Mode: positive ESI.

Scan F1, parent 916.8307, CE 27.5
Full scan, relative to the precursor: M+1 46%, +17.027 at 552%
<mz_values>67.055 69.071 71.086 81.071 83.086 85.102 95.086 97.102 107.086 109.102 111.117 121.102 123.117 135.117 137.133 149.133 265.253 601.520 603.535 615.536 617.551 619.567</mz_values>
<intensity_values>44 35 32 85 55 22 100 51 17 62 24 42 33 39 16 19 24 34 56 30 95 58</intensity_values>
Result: triacylglycerol; TG 55:3; C58H106O6; [M+NH4]+. Retention 22.6 min.
Peaks: 67.055 C5H7+; 69.071 C5H9+; 71.086 C5H11+; 81.071 C6H9+; 83.086 C6H11+; 85.102 C6H13+; 95.086 C7H11+; 97.102 C7H13+; 107.086 C8H11+; 109.102 C8H13+; 111.117 C8H15+; 137.133 C10H17+; 149.133 C11H17+; 265.253 C18H33O+; 601.520 C39H69O4+; 603.535 C39H71O4+; 615.536 C40H71O4+; 617.551 C40H73O4+; 619.567 C40H75O4+

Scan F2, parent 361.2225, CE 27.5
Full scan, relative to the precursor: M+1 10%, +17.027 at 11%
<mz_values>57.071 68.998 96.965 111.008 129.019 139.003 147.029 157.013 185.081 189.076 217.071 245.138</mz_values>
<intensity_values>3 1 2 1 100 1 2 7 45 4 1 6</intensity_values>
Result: Tributyl citrate, C18H32O7, [M+H]+, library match (level 2). SMILES CCCCOC(=O)CC(O)(CC(=O)OCCCC)C(=O)OCCCC Stereochemistry is not determined. Class: Organic acids and derivatives > Carboxylic acids and derivatives. Retention 22.6 min.
Peaks: 57.071 C4H9+; 68.998 C3HO2+; 111.008 C5H3O3+; 129.019 C5H5O4+; 157.013 C6H5O5+; 185.081 C9H13O4+

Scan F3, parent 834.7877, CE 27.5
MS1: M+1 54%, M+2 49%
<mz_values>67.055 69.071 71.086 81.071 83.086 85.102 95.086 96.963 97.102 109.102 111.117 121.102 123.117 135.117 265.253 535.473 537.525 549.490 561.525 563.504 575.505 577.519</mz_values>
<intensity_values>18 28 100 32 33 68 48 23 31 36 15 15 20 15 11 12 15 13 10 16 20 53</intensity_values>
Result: Ion C53H104NO5+, likely [M+NH4]+ of C53H100O5; structure open. Class: Glycerolipids. Estimated probability 0.94. Retention 22.6 min.
Peaks: 67.055 C5H7+; 69.071 C5H9+; 71.086 C5H11+; 81.071 C6H9+; 83.086 C6H11+; 85.102 C6H13+; 95.086 C7H11+; 97.102 C7H13+; 109.102 C8H13+; 111.117 C8H15+; 265.253 C18H33O+; 535.473 C34H63O4+; 537.525 C35H69O3+; 549.490 C35H65O4+; 561.525 C37H69O3+; 563.504 C36H67O4+

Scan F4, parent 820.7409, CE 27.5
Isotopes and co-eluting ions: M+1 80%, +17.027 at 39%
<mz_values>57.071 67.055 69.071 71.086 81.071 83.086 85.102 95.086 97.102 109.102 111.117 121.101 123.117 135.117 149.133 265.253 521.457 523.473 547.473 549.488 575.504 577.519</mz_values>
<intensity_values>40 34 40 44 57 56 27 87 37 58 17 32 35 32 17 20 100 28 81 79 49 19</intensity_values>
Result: triacylglycerol; TG 48:2; C51H94O6; [M+NH4]+. Retention 22.6 min.
Peaks: 57.071 C4H9+; 67.055 C5H7+; 69.071 C5H9+; 71.086 C5H11+; 81.071 C6H9+; 83.086 C6H11+; 85.102 C6H13+; 95.086 C7H11+; 97.102 C7H13+; 109.102 C8H13+; 111.117 C8H15+; 149.133 C11H17+; 265.253 C18H33O+; 521.457 C33H61O4+; 523.473 C33H63O4+; 547.473 C35H63O4+; 549.488 C35H65O4+

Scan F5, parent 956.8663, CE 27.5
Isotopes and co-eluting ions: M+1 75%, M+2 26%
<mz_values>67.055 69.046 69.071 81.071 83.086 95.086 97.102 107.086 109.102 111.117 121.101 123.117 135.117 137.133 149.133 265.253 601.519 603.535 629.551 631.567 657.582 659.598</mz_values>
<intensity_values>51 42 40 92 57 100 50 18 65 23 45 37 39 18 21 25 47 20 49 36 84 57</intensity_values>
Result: Level 3: TG 58:4 | C61H110O6 | [M+NH4]+. Retention 22.6 min.
Peaks: 67.055 C5H7+; 69.071 C5H9+; 81.071 C6H9+; 83.086 C6H11+; 95.086 C7H11+; 97.102 C7H13+; 107.086 C8H11+; 109.102 C8H13+; 111.117 C8H15+; 137.133 C10H17+; 149.133 C11H17+; 265.253 C18H33O+; 601.519 C39H69O4+; 603.535 C39H71O4+; 629.551 C41H73O4+; 631.567 C41H75O4+; 657.582 C43H77O4+

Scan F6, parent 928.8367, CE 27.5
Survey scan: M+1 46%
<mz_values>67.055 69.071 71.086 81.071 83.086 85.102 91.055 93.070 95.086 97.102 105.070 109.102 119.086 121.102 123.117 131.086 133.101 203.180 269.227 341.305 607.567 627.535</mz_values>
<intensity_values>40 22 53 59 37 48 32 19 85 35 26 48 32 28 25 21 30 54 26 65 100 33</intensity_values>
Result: [M+NH4]+ of TG 56:4, C59H106O6 (rule-based lipid annotation). Only the total of carbons and double bonds is known. Retention 22.6 min.
Peaks: 67.055 C5H7+; 69.071 C5H9+; 71.086 C5H11+; 81.071 C6H9+; 83.086 C6H11+; 85.102 C6H13+; 91.055 C7H7+; 93.070 C7H9+; 95.086 C7H11+; 97.102 C7H13+; 105.070 C8H9+; 109.102 C8H13+; 119.086 C9H11+; 131.086 C10H11+; 133.101 C10H13+; 203.180 C15H23+; 269.227 C20H29+; 341.305 C21H41O3+; 607.567 C39H75O4+; 627.535 C41H71O4+

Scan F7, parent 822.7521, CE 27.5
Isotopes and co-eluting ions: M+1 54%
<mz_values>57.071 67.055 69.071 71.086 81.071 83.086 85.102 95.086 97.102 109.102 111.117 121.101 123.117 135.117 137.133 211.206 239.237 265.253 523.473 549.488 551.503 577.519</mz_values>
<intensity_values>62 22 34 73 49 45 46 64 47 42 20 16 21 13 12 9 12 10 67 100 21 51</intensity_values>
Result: triacylglycerol; TG 48:1; C51H96O6; [M+NH4]+. Retention 22.6 min.
Peaks: 57.071 C4H9+; 67.055 C5H7+; 69.071 C5H9+; 71.086 C5H11+; 81.071 C6H9+; 83.086 C6H11+; 85.102 C6H13+; 95.086 C7H11+; 97.102 C7H13+; 109.102 C8H13+; 111.117 C8H15+; 137.133 C10H17+; 211.206 C14H27O+; 239.237 C16H31O+; 523.473 C33H63O4+; 549.488 C35H65O4+; 577.519 C37H69O4+

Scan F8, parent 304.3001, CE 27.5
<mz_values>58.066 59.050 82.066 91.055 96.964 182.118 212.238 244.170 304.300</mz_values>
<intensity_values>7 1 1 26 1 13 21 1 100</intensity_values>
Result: Benzododecinium, CCCCCCCCCCCC[N+](C)(C)Cc1ccccc1 or a close isomer (C21H38N, [M]+). Class: Benzene and substituted derivatives. Estimated probability 0.99. Retention 22.6 min.
Peaks: 58.066 C3H8N+; 91.055 C7H7+; 212.238 C14H30N+ (C7H8 lost); 304.300 C21H38N+ (precursor)
Ranked candidates for C21H38N [M]+: Benzododecinium, CCCCCCCCCCCC[N+](C)(C)Cc1ccccc1 99%; none of these 1%

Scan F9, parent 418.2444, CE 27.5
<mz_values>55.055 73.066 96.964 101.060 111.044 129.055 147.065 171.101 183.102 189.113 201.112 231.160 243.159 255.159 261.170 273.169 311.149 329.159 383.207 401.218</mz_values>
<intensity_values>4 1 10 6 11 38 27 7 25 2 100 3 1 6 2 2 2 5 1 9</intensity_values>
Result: Composition C20H36NO8+; not identified further. Estimated probability 1.00. Retention 22.7 min.
Peaks: 55.055 C4H7+; 101.060 C5H9O2+; 111.044 C6H7O2+; 129.055 C6H9O3+; 147.065 C6H11O4+; 171.101 C9H15O3+; 183.102 C10H15O3+; 201.112 C10H17O4+; 255.159 C14H23O4+; 401.218 C20H33O8+ (NH3 lost)

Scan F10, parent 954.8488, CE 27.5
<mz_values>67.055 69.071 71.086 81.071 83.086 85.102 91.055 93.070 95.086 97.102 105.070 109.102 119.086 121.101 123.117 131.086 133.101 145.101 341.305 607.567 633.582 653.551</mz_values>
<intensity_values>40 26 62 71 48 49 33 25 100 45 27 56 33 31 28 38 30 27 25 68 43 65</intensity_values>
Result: triacylglycerol; TG 58:5; C61H108O6; [M+NH4]+. Retention 22.7 min.
Peaks: 67.055 C5H7+; 69.071 C5H9+; 71.086 C5H11+; 81.071 C6H9+; 83.086 C6H11+; 85.102 C6H13+; 91.055 C7H7+; 93.070 C7H9+; 95.086 C7H11+; 97.102 C7H13+; 105.070 C8H9+; 109.102 C8H13+; 119.086 C9H11+; 131.086 C10H11+; 133.101 C10H13+; 145.101 C11H13+; 607.567 C39H75O4+; 633.582 C41H77O4+

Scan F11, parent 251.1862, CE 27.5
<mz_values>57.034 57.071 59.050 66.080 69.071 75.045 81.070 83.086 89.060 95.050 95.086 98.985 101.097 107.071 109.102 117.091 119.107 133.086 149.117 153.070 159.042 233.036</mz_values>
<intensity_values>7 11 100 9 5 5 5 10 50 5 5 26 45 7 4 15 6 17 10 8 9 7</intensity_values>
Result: Ion C12H27O5+, likely [M+H]+ of C12H26O5; structure open. Estimated probability 0.98. Retention 22.7 min.
Peaks: 57.034 C3H5O+; 57.071 C4H9+; 59.050 C3H7O+; 69.071 C5H9+; 75.045 C3H7O2+; 81.070 C6H9+; 83.086 C6H11+; 89.060 C4H9O2+; 95.050 C6H7O+; 95.086 C7H11+; 101.097 C6H13O+; 107.071 C4H11O3+; 109.102 C8H13+; 117.091 C6H13O2+; 119.107 C6H15O2+; 133.086 C6H13O3+; 149.117 C7H17O3+

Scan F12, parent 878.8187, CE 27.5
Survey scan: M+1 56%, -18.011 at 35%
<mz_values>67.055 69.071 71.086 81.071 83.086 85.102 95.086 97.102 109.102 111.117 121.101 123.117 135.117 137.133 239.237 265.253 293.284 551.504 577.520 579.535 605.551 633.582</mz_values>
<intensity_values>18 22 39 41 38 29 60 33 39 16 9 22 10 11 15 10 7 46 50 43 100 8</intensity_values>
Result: [M+NH4]+ of TG 52:1, C55H104O6 (rule-based lipid annotation). Retention 22.7 min.
Peaks: 67.055 C5H7+; 69.071 C5H9+; 71.086 C5H11+; 81.071 C6H9+; 83.086 C6H11+; 85.102 C6H13+; 95.086 C7H11+; 97.102 C7H13+; 109.102 C8H13+; 111.117 C8H15+; 137.133 C10H17+; 239.237 C16H31O+; 551.504 C35H67O4+; 577.520 C37H69O4+; 605.551 C39H73O4+

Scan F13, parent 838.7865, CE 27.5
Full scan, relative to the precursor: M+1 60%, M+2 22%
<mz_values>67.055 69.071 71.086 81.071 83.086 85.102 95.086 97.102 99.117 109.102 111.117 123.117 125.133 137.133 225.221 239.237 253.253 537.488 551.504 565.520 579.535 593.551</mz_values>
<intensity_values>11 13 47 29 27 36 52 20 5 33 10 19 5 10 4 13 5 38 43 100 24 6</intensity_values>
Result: triacylglycerol; TG 49:0; C52H100O6; [M+NH4]+. Retention 22.7 min.
Peaks: 67.055 C5H7+; 69.071 C5H9+; 71.086 C5H11+; 81.071 C6H9+; 83.086 C6H11+; 85.102 C6H13+; 95.086 C7H11+; 97.102 C7H13+; 99.117 C7H15+; 109.102 C8H13+; 111.117 C8H15+; 125.133 C9H17+; 137.133 C10H17+; 225.221 C15H29O+; 239.237 C16H31O+; 253.253 C17H33O+; 537.488 C34H65O4+; 551.504 C35H67O4+; 565.520 C36H69O4+; 579.535 C37H71O4+; 593.551 C38H73O4+

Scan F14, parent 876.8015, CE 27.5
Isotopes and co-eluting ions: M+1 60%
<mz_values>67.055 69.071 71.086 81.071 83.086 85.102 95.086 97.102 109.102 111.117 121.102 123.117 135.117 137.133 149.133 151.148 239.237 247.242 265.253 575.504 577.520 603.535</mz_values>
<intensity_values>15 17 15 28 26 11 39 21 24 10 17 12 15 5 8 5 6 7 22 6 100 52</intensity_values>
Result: [M+NH4]+ of TG 52:2, C55H102O6 (rule-based lipid annotation). Sum composition; the individual chains are not resolved. Retention 22.7 min.
Peaks: 67.055 C5H7+; 69.071 C5H9+; 71.086 C5H11+; 81.071 C6H9+; 83.086 C6H11+; 85.102 C6H13+; 95.086 C7H11+; 97.102 C7H13+; 109.102 C8H13+; 111.117 C8H15+; 137.133 C10H17+; 149.133 C11H17+; 151.148 C11H19+; 239.237 C16H31O+; 247.242 C18H31+; 265.253 C18H33O+; 575.504 C37H67O4+; 577.520 C37H69O4+; 603.535 C39H71O4+

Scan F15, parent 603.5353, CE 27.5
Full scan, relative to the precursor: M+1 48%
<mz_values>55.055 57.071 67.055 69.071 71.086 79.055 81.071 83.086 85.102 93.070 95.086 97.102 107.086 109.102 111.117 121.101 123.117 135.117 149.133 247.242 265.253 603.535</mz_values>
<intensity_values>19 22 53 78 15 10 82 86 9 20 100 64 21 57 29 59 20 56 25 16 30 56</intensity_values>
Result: Composition C39H71O4+; not identified further. Class: Glycerolipids. Estimated probability 1.00. Retention 22.7 min.
Peaks: 55.055 C4H7+; 57.071 C4H9+; 67.055 C5H7+; 69.071 C5H9+; 71.086 C5H11+; 79.055 C6H7+; 81.071 C6H9+; 83.086 C6H11+; 85.102 C6H13+; 93.070 C7H9+; 95.086 C7H11+; 97.102 C7H13+; 107.086 C8H11+; 109.102 C8H13+; 111.117 C8H15+; 149.133 C11H17+; 247.242 C18H31+; 603.535 C39H71O4+ (precursor)

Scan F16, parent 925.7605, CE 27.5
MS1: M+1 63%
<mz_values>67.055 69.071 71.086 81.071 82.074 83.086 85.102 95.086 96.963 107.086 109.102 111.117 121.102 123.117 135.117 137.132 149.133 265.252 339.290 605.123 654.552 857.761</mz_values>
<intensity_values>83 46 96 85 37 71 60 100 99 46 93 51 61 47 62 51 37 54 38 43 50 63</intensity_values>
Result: Ion formula probably C57H106KO6+. Retention 22.7 min.
Peaks: 67.055 C5H7+; 69.071 C5H9+; 71.086 C5H11+; 81.071 C6H9+; 83.086 C6H11+; 85.102 C6H13+; 95.086 C7H11+; 107.086 C8H11+; 109.102 C8H13+; 111.117 C8H15+; 137.132 C10H17+; 149.133 C11H17+; 857.761 C55H101O6+ (C2H5K lost)

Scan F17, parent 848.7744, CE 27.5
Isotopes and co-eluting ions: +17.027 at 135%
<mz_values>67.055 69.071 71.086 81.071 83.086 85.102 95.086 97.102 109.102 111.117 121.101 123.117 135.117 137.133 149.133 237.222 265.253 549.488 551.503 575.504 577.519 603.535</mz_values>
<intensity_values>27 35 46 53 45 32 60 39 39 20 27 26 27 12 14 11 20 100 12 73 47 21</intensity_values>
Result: Lipid: TG 50:2 (C53H98O6, [M+NH4]+). Sum composition; the individual chains are not resolved. Retention 22.7 min.
Peaks: 67.055 C5H7+; 69.071 C5H9+; 71.086 C5H11+; 81.071 C6H9+; 83.086 C6H11+; 85.102 C6H13+; 95.086 C7H11+; 97.102 C7H13+; 109.102 C8H13+; 111.117 C8H15+; 137.133 C10H17+; 149.133 C11H17+; 237.222 C16H29O+; 265.253 C18H33O+; 549.488 C35H65O4+; 575.504 C37H67O4+; 577.519 C37H69O4+

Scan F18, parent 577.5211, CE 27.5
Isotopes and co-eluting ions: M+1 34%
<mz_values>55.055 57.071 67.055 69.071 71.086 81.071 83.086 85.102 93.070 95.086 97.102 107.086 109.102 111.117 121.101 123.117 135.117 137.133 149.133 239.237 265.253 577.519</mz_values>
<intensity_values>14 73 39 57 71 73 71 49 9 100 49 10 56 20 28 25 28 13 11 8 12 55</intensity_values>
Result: Composition C37H69O4+; not identified further. Class: Glycerolipids. Estimated probability 1.00. Retention 22.7 min.
Peaks: 55.055 C4H7+; 57.071 C4H9+; 67.055 C5H7+; 69.071 C5H9+; 71.086 C5H11+; 81.071 C6H9+; 83.086 C6H11+; 85.102 C6H13+; 93.070 C7H9+; 95.086 C7H11+; 97.102 C7H13+; 107.086 C8H11+; 109.102 C8H13+; 111.117 C8H15+; 137.133 C10H17+; 149.133 C11H17+; 239.237 C16H31O+; 577.519 C37H69O4+ (precursor)

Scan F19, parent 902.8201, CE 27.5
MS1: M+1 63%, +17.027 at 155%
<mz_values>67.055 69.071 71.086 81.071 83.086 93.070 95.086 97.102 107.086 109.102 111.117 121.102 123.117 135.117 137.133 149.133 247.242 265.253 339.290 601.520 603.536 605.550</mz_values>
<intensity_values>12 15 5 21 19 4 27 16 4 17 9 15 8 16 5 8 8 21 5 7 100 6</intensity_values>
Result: Level 3: TG 54:3 | C57H104O6 | [M+NH4]+. Retention 22.7 min.
Peaks: 67.055 C5H7+; 69.071 C5H9+; 71.086 C5H11+; 81.071 C6H9+; 83.086 C6H11+; 93.070 C7H9+; 95.086 C7H11+; 97.102 C7H13+; 107.086 C8H11+; 109.102 C8H13+; 111.117 C8H15+; 137.133 C10H17+; 149.133 C11H17+; 247.242 C18H31+; 265.253 C18H33O+; 339.290 C21H39O3+; 601.520 C39H69O4+; 603.536 C39H71O4+

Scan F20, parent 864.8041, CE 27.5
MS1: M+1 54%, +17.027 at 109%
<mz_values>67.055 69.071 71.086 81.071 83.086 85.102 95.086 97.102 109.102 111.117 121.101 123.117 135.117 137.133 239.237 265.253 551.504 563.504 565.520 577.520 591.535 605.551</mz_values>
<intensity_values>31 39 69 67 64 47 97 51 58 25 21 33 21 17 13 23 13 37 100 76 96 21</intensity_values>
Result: Lipid: TG 51:1 (C54H102O6, [M+NH4]+). Retention 22.7 min.
Peaks: 67.055 C5H7+; 69.071 C5H9+; 71.086 C5H11+; 81.071 C6H9+; 83.086 C6H11+; 85.102 C6H13+; 95.086 C7H11+; 97.102 C7H13+; 109.102 C8H13+; 111.117 C8H15+; 137.133 C10H17+; 239.237 C16H31O+; 265.253 C18H33O+; 551.504 C35H67O4+; 563.504 C36H67O4+; 565.520 C36H69O4+; 577.520 C37H69O4+; 591.535 C38H71O4+

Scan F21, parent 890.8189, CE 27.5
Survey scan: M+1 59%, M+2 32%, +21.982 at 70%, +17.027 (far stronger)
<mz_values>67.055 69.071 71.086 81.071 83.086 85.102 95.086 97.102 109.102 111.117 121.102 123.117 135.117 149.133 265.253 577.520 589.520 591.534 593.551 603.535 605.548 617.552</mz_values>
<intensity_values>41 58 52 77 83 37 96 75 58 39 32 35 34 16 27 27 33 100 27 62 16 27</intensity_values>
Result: Level 3: TG 53:2 | C56H104O6 | [M+NH4]+. Sum composition; the individual chains are not resolved. Retention 22.7 min.
Peaks: 67.055 C5H7+; 69.071 C5H9+; 71.086 C5H11+; 81.071 C6H9+; 83.086 C6H11+; 85.102 C6H13+; 95.086 C7H11+; 97.102 C7H13+; 109.102 C8H13+; 111.117 C8H15+; 149.133 C11H17+; 577.520 C37H69O4+; 589.520 C38H69O4+; 593.551 C38H73O4+; 603.535 C39H71O4+; 617.552 C40H73O4+

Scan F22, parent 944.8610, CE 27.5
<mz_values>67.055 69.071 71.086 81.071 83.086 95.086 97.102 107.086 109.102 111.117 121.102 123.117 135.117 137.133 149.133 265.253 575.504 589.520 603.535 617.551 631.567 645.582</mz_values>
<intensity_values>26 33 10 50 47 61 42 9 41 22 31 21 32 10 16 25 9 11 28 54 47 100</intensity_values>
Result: Lipid: TG 57:3 (C60H110O6, [M+NH4]+). Sum composition; the individual chains are not resolved. Retention 22.8 min.
Peaks: 67.055 C5H7+; 69.071 C5H9+; 71.086 C5H11+; 81.071 C6H9+; 83.086 C6H11+; 95.086 C7H11+; 97.102 C7H13+; 107.086 C8H11+; 109.102 C8H13+; 111.117 C8H15+; 137.133 C10H17+; 149.133 C11H17+; 575.504 C37H67O4+; 589.520 C38H69O4+; 603.535 C39H71O4+; 617.551 C40H73O4+; 631.567 C41H75O4+; 645.582 C42H77O4+

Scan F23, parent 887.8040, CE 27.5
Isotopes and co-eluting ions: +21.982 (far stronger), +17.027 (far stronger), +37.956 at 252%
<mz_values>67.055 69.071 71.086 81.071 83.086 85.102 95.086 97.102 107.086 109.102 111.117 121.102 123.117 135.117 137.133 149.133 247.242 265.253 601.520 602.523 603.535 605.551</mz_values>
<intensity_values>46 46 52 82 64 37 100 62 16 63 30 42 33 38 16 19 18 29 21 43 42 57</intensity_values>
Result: Ion C57H107O6+, likely [M+H]+ of C57H106O6; structure open. Class: Glycerolipids. Estimated probability 0.92. Retention 22.8 min.
Peaks: 67.055 C5H7+; 69.071 C5H9+; 71.086 C5H11+; 81.071 C6H9+; 83.086 C6H11+; 85.102 C6H13+; 95.086 C7H11+; 97.102 C7H13+; 107.086 C8H11+; 109.102 C8H13+; 111.117 C8H15+; 137.133 C10H17+; 149.133 C11H17+; 247.242 C18H31+; 265.253 C18H33O+; 601.520 C39H69O4+; 603.535 C39H71O4+; 605.551 C39H73O4+

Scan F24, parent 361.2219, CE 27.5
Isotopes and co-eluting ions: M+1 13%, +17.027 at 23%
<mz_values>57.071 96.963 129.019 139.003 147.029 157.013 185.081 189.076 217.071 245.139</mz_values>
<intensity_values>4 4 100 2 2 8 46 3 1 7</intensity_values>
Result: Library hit: Tributyl citrate; C18H32O7; [M+H]+; CCCCOC(=O)CC(O)(CC(=O)OCCCC)C(=O)OCCCC. Class: Organic acids and derivatives > Carboxylic acids and derivatives. Retention 22.8 min.
Peaks: 57.071 C4H9+; 129.019 C5H5O4+; 157.013 C6H5O5+; 185.081 C9H13O4+

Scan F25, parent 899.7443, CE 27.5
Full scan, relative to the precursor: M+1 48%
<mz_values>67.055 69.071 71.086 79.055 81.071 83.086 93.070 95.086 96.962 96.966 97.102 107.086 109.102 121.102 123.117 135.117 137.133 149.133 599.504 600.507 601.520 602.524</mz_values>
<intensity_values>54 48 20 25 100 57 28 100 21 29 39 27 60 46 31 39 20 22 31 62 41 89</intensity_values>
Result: Ion formula probably C55H104KO6+. Retention 22.8 min.
Peaks: 67.055 C5H7+; 69.071 C5H9+; 71.086 C5H11+; 79.055 C6H7+; 81.071 C6H9+; 83.086 C6H11+; 93.070 C7H9+; 95.086 C7H11+; 97.102 C7H13+; 107.086 C8H11+; 109.102 C8H13+; 137.133 C10H17+; 149.133 C11H17+; 601.520 C39H69O4+

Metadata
Species: Homo sapiens
Instrument: Thermo Q Exactive Orbitrap
Sample: clinical group: healthy; extract: hexane phase (neutral lipids); material: adipose tissue; chromatography: Reversed phase; Thermo Accucore C18 (150 x 2.1mm,2.6um); extraction phase: HEX
Dataset: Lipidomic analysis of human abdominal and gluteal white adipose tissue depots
